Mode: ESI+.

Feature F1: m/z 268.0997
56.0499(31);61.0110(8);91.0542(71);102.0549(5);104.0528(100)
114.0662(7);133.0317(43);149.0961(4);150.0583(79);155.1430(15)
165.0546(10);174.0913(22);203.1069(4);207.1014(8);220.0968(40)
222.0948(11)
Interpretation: The precursor loses CH4S (methanethiol) to 220.0968. Diagnostic: 91.0542 benzyl/tropylium. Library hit: CSCCC(NC(=O)Cc1ccccc1)C(=O)O; C13H17NO3S; [M+H]+. tR 217 s.

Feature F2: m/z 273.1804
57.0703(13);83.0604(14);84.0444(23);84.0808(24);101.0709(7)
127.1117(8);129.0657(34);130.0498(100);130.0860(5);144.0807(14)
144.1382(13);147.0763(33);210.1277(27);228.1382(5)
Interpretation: Fragments: 147.0763 C5H11N2O3+, 130.0498 C5H8NO3+, 129.0657 C5H9N2O2+. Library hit: CCCCCCCC(=O)NC(CCC(N)=O)C(=O)O; C13H24N2O4; [M+H]+. tR 218 s.

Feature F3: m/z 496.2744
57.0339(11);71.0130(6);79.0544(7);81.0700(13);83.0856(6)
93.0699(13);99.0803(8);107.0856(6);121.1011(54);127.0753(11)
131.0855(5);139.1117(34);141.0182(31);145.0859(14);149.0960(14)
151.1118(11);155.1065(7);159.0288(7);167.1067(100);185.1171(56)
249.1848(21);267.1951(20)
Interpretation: Fragments: 185.1171 C10H17O3+, 167.1067 C10H15O2+, 121.1011 C9H13+. C22H42NO11+; most likely C22H38O11 as [M+NH4]+. No structure assigned. Estimated probability 0.98. tR 218 s.

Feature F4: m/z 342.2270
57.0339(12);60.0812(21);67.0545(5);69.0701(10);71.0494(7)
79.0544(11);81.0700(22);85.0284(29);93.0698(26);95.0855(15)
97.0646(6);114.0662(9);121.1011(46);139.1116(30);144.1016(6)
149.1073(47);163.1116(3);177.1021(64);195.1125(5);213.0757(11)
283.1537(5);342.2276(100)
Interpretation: Assigned ions: 139.1116 C9H15O+, 121.1011 C9H13+, 93.0698 C7H9+, 85.0284 C4H5O2+, 81.0700 C6H9+, 60.0812 C3H10N+. Level 3: CAR 11:2;O | C18H31NO5 | [M+H]+. tR 219 s.

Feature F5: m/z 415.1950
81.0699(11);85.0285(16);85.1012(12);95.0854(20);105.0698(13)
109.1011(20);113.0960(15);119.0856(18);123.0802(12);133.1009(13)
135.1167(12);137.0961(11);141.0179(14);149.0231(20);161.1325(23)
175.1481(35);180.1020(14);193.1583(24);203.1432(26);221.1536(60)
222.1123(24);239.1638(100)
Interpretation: Peaks explained: 239.1638 C14H23O3+, 221.1536 C14H21O2+, 175.1481 C13H19+. The ion is C20H31O9+. Estimated probability 1.00. tR 220 s.

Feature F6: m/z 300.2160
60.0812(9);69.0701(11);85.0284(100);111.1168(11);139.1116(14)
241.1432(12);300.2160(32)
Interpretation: Assigned ions: 241.1432 C13H21O4+, 139.1116 C9H15O+, 85.0284 C4H5O2+. Level 3: CAR 9:1 | C16H29NO4 | [M+H]+. tR 220 s.

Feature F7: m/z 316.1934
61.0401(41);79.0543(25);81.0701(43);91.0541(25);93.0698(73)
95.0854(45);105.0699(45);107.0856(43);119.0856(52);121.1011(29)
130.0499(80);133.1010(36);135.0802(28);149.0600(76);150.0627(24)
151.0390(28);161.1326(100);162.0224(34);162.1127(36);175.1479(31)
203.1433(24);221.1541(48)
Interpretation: Fragment formulas: 161.1326 C12H17+, 149.0600 C9H9O2+, 130.0499 C5H8NO3+, 93.0698 C7H9+. The ion is C16H30NO3S+. Estimated probability 0.99. tR 221 s.

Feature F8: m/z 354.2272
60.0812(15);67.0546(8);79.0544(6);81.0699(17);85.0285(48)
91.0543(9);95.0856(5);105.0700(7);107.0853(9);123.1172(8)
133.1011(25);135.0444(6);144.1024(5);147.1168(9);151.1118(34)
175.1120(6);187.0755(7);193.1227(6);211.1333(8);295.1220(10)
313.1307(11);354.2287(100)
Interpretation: Main product ions: 151.1118 C10H15O+, 85.0285 C4H5O2+. Level 3: CAR 12:3;O | C19H31NO5 | [M+H]+. tR 221 s.

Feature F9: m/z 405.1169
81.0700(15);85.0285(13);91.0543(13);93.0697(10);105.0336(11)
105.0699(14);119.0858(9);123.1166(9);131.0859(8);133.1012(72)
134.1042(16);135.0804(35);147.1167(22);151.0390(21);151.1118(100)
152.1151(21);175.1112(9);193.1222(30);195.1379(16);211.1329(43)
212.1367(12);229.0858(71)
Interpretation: Main product ions: 229.0858 C14H13O3+, 151.1118 C10H15O+, 133.1012 C10H13+. C20H21O9+; most likely C20H20O9 as [M+H]+. No structure assigned. Estimated probability 0.94. tR 222 s.
Candidates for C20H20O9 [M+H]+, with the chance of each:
  COc1ccc(C(=O)c2ccccc2)c(OC2OC(C(=O)O)C(O)C(O)C2O)c1 (in silico) 18%
  something else 82%

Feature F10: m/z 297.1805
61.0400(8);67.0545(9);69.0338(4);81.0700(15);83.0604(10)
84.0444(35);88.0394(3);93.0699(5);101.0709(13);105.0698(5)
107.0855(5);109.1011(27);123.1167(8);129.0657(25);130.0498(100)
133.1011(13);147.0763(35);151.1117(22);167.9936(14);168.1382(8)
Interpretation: C15H25N2O4+; most likely C15H24N2O4 as [M+H]+. No structure assigned. Likely class: Carboxylic acids and derivatives. Estimated probability 0.73. tR 223 s.

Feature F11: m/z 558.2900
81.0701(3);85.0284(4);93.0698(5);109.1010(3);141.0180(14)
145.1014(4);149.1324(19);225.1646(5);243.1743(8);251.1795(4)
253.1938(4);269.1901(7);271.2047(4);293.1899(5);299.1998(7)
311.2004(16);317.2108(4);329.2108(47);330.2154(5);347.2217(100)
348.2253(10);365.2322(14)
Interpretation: Fragments: 347.2217 C21H31O4+, 329.2108 C21H29O3+, 149.1324 C11H17+. C27H44NO11+; most likely C27H40O11 as [M+NH4]+. No structure assigned. Likely class: Steroids and steroid derivatives. Estimated probability 0.95. tR 223 s.
Candidates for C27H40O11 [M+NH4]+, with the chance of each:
  CC12CCC(OC3OC(C(=O)O)C(O)C(O)C3O)CC1CCC1C2C(=O)CC2(C)C1CCC2(O)C(=O)CO 30%
  CC12CCC(O)CC1CCC1C2C(=O)CC2(C)C1CCC2(O)C(=O)COC1OC(C(=O)O)C(O)C(O)C1O 19%
  something else 51%

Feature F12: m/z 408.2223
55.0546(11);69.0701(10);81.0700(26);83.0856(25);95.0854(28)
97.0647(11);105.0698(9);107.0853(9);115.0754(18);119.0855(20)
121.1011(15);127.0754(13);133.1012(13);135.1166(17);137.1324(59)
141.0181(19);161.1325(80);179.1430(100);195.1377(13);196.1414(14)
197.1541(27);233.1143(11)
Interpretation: Peaks explained: 197.1541 C12H21O2+, 179.1430 C12H19O+, 161.1325 C12H17+, 137.1324 C10H17+, 95.0854 C7H11+, 81.0700 C6H9+. C18H34NO9+; most likely C18H30O9 as [M+NH4]+. No structure assigned. Estimated probability 0.95. tR 223 s.

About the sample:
Organism or sample type: Homo sapiens
Acquired on: Q Exactive
Method: C18 RP-UHPLC, positive mode, Q Exactive
Material: urine
Project: IIN - Seed Urine Data
